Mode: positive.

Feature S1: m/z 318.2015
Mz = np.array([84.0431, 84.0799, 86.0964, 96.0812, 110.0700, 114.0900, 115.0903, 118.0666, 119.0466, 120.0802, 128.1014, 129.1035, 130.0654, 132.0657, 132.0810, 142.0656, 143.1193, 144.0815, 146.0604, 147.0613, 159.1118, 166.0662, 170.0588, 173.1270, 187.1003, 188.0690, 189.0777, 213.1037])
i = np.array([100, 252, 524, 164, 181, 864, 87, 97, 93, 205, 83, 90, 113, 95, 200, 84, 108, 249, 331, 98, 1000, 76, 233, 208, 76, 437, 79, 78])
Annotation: Likely formula C14H27N3O5 ([M+H]+, ion C14H28N3O5+). Estimated probability 0.91. RT 2.9 min.
Fragment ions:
- 173.1270 C8H17N2O2+
- 170.0588 C11H8NO+
- 159.1118 C7H15N2O2+
- 146.0604 C9H8NO+
- 144.0815 C10H10N+
- 142.0656 C10H8N+
- 132.0810 C9H10N+
- 132.0657 C5H10NO3+
- 130.0654 C9H8N+
- 120.0802 C8H10N+
- 114.0900 C6H12NO+
- 110.0700 C5H8N3+
- 96.0812 C6H10N+
- 86.0964 C5H12N+
- 84.0799 C5H10N+
- 84.0431 C4H6NO+

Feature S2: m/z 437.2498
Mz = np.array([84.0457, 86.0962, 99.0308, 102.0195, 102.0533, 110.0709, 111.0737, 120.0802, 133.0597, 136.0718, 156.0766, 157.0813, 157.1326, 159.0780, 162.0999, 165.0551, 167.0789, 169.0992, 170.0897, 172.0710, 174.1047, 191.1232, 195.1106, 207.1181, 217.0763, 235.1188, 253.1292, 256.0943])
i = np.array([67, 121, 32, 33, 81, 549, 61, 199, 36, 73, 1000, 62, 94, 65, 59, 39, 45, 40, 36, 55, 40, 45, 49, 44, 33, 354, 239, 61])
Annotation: Likely formula C20H32N6O5 ([M+H]+, ion C20H33N6O5+). Class: Polypeptides. Estimated probability 0.91. RT 2.1 min.
Possible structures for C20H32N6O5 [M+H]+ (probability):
- CCC(C)C(NC(=O)C(C)N)C(=O)N1CCCC1C(=O)NC(Cc1cnc[nH]1)C(=O)O (in silico) 0.11
- CC(C)CC(NC(=O)C(C)N)C(=O)N1CCCC1C(=O)NC(Cc1cnc[nH]1)C(=O)O (in silico) 0.07
- other 0.82
Fragment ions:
- 253.1292 C11H17N4O3+
- 235.1188 C11H15N4O2+
- 172.0710 C6H10N3O3+
- 169.0992 C13H13+
- 157.1326 C8H17N2O+
- 156.0766 C6H10N3O2+
- 136.0718 C3H10N3O3+
- 120.0802 C8H10N+
- 110.0709 C5H8N3+
- 86.0962 C5H12N+

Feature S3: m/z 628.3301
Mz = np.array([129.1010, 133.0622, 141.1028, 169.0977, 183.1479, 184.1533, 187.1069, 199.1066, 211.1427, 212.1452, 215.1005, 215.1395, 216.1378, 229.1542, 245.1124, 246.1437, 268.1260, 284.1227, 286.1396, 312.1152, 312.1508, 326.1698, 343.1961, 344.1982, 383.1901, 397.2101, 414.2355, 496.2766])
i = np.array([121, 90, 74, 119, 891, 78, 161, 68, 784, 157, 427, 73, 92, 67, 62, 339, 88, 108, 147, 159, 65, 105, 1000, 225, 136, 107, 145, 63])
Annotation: Likely formula C27H45N7O10 ([M+H]+, ion C27H46N7O10+). Estimated probability 0.96. RT 2.9 min.
Fragment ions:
- 312.1508 C9H22N5O7+
- 229.1542 C11H21N2O3+
- 216.1378 C14H18NO+
- 215.1395 C10H19N2O3+
- 215.1005 C9H15N2O4+
- 211.1427 C11H19N2O2+
- 199.1066 C9H15N2O3+
- 187.1069 C8H15N2O3+
- 183.1479 C10H19N2O+
- 169.0977 C8H13N2O2+
- 141.1028 C7H13N2O+
- 129.1010 C6H13N2O+

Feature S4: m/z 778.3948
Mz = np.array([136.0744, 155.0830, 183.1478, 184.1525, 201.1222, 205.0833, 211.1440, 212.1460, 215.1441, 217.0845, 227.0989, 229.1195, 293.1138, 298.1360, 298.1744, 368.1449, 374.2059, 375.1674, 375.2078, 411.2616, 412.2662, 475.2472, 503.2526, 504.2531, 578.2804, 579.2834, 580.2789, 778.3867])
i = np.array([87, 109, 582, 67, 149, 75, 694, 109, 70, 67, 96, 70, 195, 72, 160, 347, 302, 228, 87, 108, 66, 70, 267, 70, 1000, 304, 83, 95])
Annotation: Likely formula C36H55N7O12 ([M+H]+, ion C36H56N7O12+). Class: Polypeptides. Estimated probability 0.94. RT 3.5 min.
Fragment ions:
- 778.3867 C36H56N7O12+ (precursor)
- 578.2804 C27H40N5O9+
- 503.2526 C18H39N4O12+
- 217.0845 C13H13O3+
- 211.1440 C11H19N2O2+
- 201.1222 C9H17N2O3+
- 183.1478 C10H19N2O+
- 136.0744 C8H10NO+

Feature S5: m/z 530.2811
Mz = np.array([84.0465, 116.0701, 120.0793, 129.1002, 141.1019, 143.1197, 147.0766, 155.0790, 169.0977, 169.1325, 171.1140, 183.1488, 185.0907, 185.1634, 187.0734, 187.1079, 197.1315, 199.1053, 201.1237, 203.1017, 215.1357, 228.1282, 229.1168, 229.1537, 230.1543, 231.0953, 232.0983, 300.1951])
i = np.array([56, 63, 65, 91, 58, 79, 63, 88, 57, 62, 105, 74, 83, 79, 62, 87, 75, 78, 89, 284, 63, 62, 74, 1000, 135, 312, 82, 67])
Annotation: Likely formula C23H39N5O9 ([M+H]+, ion C23H40N5O9+). Class: Polypeptides. Estimated probability 0.90. RT 3.0 min.
Fragment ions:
- 300.1951 C19H26NO2+
- 231.0953 C9H15N2O5+
- 229.1537 C11H21N2O3+
- 229.1168 C10H17N2O4+
- 228.1282 C5H18N5O5+
- 203.1017 C8H15N2O4+
- 201.1237 C9H17N2O3+
- 197.1315 C15H17+
- 187.1079 C8H15N2O3+
- 185.1634 C10H21N2O+
- 185.0907 C8H13N2O3+
- 183.1488 C10H19N2O+
- 169.1325 C9H17N2O+
- 169.0977 C8H13N2O2+
- 147.0766 C5H11N2O3+
- 141.1019 C7H13N2O+
- 120.0793 C8H10N+
- 116.0701 C5H10NO2+

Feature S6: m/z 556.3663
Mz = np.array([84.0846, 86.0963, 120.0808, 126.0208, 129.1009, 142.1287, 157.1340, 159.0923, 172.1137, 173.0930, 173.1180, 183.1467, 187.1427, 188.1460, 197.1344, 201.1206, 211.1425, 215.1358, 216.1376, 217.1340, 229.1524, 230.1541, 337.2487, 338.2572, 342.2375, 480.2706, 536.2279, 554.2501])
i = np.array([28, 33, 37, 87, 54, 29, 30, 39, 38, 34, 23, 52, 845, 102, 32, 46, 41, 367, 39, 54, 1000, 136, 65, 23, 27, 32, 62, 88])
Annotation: Likely formula C27H49N5O7 ([M+H]+, ion C27H50N5O7+). Class: Polypeptides. Estimated probability 0.96. RT 4.2 min.
Fragment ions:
- 217.1340 C13H17N2O+
- 211.1425 C11H19N2O2+
- 187.1427 C9H19N2O2+
- 129.1009 C6H13N2O+

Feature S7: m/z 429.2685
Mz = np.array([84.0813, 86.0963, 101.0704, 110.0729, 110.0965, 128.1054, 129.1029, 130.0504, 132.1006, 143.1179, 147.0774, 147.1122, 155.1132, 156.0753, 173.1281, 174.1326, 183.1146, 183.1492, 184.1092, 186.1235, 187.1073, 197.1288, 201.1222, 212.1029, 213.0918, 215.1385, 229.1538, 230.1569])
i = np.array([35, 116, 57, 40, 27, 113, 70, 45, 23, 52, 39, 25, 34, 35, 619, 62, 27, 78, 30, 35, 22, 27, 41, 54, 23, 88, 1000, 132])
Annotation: Likely formula C20H36N4O6 ([M+H]+, ion C20H37N4O6+). Estimated probability 0.96. RT 3.2 min.
Possible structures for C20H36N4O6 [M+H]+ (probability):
- CCC(C)C(NC(=O)C1CCCN1C(=O)C(NC(=O)C(N)C(C)O)C(C)C)C(=O)O (in silico) 0.07
- CC(C)CC(NC(=O)C1CCCN1C(=O)C(NC(=O)C(N)C(C)O)C(C)C)C(=O)O (in silico) 0.06
- other 0.87
Fragment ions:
- 229.1538 C11H21N2O3+
- 215.1385 C10H19N2O3+
- 212.1029 C9H14N3O3+
- 201.1222 C9H17N2O3+
- 183.1492 C10H19N2O+
- 173.1281 C8H17N2O2+
- 143.1179 C7H15N2O+
- 130.0504 C5H8NO3+
- 129.1029 C6H13N2O+
- 128.1054 C7H14NO+
- 101.0704 C4H9N2O+
- 86.0963 C5H12N+

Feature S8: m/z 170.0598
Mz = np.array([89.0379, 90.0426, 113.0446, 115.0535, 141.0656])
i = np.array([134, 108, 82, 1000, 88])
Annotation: Composition C11H8NO+; not identified further. Estimated probability 0.95. RT 2.2 min.
Fragment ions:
- 115.0535 C9H7+ (C2HNO lost)
- 89.0379 C7H5+ (C4H3NO lost)

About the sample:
Organism: Mus musculus
Acquired on: maXis
Study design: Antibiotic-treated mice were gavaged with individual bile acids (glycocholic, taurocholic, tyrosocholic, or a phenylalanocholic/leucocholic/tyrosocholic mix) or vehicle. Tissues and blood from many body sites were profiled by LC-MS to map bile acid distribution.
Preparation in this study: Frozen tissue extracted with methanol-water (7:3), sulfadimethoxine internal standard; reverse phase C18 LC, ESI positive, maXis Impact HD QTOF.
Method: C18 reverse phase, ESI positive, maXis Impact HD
Health: healthy
Material: duodenum
Background: antibiotic treated (ampicillin, vancomycin, neomycin, metronidazole)
Treatment: gavage of Glycocholic acid
Extract: methanol-water (7:3)
Title: Antibiotic Mice All Tissue
